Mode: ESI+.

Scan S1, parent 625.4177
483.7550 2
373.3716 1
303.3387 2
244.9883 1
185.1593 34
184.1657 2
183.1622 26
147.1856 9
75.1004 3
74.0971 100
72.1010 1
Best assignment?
No confident match or formula. Retention time: 2.6 min.

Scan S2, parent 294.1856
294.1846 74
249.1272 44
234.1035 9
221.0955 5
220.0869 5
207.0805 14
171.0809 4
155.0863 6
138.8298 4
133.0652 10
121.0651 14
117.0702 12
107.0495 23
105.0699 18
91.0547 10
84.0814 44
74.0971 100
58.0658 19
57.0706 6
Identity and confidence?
C20H24NO+; most likely C20H23NO as [M+H]+. No structure assigned. Class: Dibenzocycloheptenes. Retention time: 3.0 min.
Assigned peaks: 294.1846 C20H24NO+ precursor; 249.1272 C18H17O+ loss of C2H7N; 207.0805 C15H11O+ loss of C5H13N; 171.0809 C12H11O+; 155.0863 C12H11+; 133.0652 C9H9O+; 121.0651 C8H9O+; 117.0702 C9H9+; 107.0495 C7H7O+; 105.0699 C8H9+; 91.0547 C7H7+; 84.0814 C5H10N+; 74.0971 C4H12N+; 58.0658 C3H8N+; 57.0706 C4H9+
Candidates for C20H23NO [M+H]+, with the chance of each: CN(C)CCC=C1c2ccccc2CCc2cc(O)ccc21 (6%); CN(C)CCC=C1c2ccccc2CCc2ccc(O)cc21 (5%); not listed (89%)

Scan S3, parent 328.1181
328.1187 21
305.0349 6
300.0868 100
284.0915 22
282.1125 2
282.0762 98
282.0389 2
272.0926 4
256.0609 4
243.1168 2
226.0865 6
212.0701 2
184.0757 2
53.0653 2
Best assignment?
C18H18NO5+; most likely C18H17NO5 as [M+H]+. No structure assigned. Retention time: 2.7 min.
Assigned peaks: 328.1187 C18H18NO5+ precursor; 300.0868 C16H14NO5+ loss of C2H4; 284.0915 C16H14NO4+ loss of C2H4O; 282.0762 C16H12NO4+ loss of C2H6O; 256.0609 C14H10NO4+ loss of C4H8O; 226.0865 C14H12NO2+

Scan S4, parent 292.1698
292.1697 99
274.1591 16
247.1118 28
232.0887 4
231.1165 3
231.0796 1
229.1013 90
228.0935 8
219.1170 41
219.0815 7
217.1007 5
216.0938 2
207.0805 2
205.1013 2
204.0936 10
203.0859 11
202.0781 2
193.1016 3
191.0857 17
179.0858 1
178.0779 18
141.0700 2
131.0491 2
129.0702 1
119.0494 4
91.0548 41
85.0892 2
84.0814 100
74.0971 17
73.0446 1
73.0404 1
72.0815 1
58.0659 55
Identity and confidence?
C20H22NO+; most likely C20H21NO as [M+H]+. No structure assigned. Class: Dibenzocycloheptenes. Retention time: 2.7 min.
Assigned peaks: 292.1697 C20H22NO+ precursor; 274.1591 C20H20N+ loss of H2O; 247.1118 C18H15O+ loss of C2H7N; 229.1013 C18H13+ loss of C2H9NO; 219.1170 C17H15+ loss of C3H7NO; 219.0815 C16H11O+ loss of C4H11N; 217.1007 C17H13+ loss of C3H9NO; 203.0859 C16H11+ loss of C4H11NO; 191.0857 C15H11+; 178.0779 C14H10+•; 91.0548 C7H7+; 84.0814 C5H10N+; 74.0971 C4H12N+; 58.0659 C3H8N+
Candidates for C20H21NO [M+H]+, with the chance of each: CN(C)CCC=C1c2ccccc2C2OC2c2ccccc21 (24%); CN(C)CCC=C1c2ccccc2CC(=O)c2ccccc21 (in silico) (14%); not listed (62%)

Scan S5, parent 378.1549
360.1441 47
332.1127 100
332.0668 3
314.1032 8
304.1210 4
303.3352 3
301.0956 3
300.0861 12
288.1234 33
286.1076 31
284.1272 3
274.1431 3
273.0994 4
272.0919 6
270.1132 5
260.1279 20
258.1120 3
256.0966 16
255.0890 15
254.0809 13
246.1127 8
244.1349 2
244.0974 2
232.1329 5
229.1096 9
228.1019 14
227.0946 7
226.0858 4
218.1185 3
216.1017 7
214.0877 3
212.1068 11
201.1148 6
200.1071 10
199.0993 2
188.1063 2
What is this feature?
C19H24NO7+; most likely C19H23NO7 as [M+H]+. No structure assigned. Retention time: 2.8 min.
Assigned peaks: 360.1441 C19H22NO6+ loss of H2O; 332.1127 C17H18NO6+ loss of C2H6O; 314.1032 C17H16NO5+ loss of C2H8O2; 288.1234 C16H18NO4+ loss of C3H6O3; 286.1076 C16H16NO4+ loss of C3H8O3; 272.0919 C15H14NO4+; 270.1132 C16H16NO3+; 260.1279 C15H18NO3+; 256.0966 C15H14NO3+; 255.0890 C15H13NO3+•; 246.1127 C14H16NO3+; 232.1329 C14H18NO2+; 228.1019 C14H14NO2+; 226.0858 C14H12NO2+; 216.1017 C13H14NO2+; 212.1068 C14H14NO+; 200.1071 C13H14NO+

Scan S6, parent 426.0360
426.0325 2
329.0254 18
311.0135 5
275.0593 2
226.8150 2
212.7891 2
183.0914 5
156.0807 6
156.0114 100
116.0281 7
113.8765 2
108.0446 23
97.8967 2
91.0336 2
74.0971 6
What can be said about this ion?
C15H16N5O4S3+; most likely C15H15N5O4S3 as [M+H]+. No structure assigned. Class: Benzene and substituted derivatives. Retention time: 2.8 min.
Assigned peaks: 426.0325 C15H16N5O4S3+ precursor; 329.0254 C10H11N5O4S2+•; 156.0807 C11H10N+; 156.0114 C6H6NO2S+; 116.0281 C3H6N3S+; 108.0446 C6H6NO+
Candidates for C15H15N5O4S3 [M+H]+, with the chance of each: Cc1nnc(NS(=O)(=O)c2ccc(NS(=O)(=O)c3ccc(N)cc3)cc2)s1 (in silico) (22%); not listed (78%)

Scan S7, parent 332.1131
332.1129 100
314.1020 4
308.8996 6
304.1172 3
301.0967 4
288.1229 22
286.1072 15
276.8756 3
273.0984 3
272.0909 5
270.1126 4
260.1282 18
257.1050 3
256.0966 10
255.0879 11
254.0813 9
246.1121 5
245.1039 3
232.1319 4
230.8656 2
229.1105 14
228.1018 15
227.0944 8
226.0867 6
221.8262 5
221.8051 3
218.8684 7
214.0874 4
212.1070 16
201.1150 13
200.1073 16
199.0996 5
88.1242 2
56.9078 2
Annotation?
The ion is C17H18NO6+. Retention time: 2.8 min.
Assigned peaks: 332.1129 C17H18NO6+ precursor; 314.1020 C17H16NO5+ loss of H2O; 288.1229 C16H18NO4+ loss of CO2; 286.1072 C16H16NO4+ loss of CH2O2; 270.1126 C16H16NO3+ loss of CH2O3; 260.1282 C15H18NO3+ loss of C2O3; 257.1050 C15H15NO3+•; 256.0966 C15H14NO3+ loss of C2H4O3; 254.0813 C15H12NO3+ loss of C2H6O3; 246.1121 C14H16NO3+ loss of C3H2O3; 229.1105 C14H15NO2+•; 228.1018 C14H14NO2+; 227.0944 C14H13NO2+•; 226.0867 C14H12NO2+; 214.0874 C13H12NO2+; 212.1070 C14H14NO+; 201.1150 C13H15NO+•; 200.1073 C13H14NO+; 199.0996 C13H13NO+•

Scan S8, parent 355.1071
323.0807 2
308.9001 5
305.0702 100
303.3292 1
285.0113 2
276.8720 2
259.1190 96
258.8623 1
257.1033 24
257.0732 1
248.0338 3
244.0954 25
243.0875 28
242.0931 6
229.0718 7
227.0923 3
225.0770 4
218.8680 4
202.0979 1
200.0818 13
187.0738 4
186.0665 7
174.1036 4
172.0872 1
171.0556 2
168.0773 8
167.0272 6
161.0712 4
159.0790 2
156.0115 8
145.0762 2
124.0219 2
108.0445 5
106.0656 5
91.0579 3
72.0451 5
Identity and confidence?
C14H19N4O5S+; most likely C14H18N4O5S as [M+H]+. No structure assigned. Retention time: 3.2 min.
Assigned peaks: 305.0702 C13H13N4O3S+ loss of CH6O2; 259.1190 C13H15N4O2+ loss of CH4O3S; 257.1033 C13H13N4O2+ loss of CH6O3S; 244.0954 C12H12N4O2+•; 243.0875 C12H11N4O2+; 242.0931 C13H12N3O2+; 229.0718 C11H9N4O2+; 200.0818 C11H10N3O+; 186.0665 C10H8N3O+; 174.1036 C10H12N3+; 168.0773 C7H10N3O2+; 167.0272 C7H7N2OS+; 161.0712 C9H9N2O+; 156.0115 C6H6NO2S+; 108.0445 C6H6NO+; 106.0656 C7H8N+; 72.0451 C3H6NO+

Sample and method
Run type: pooled QC
Title: ChemProp2-Xenobiotic Metabolism
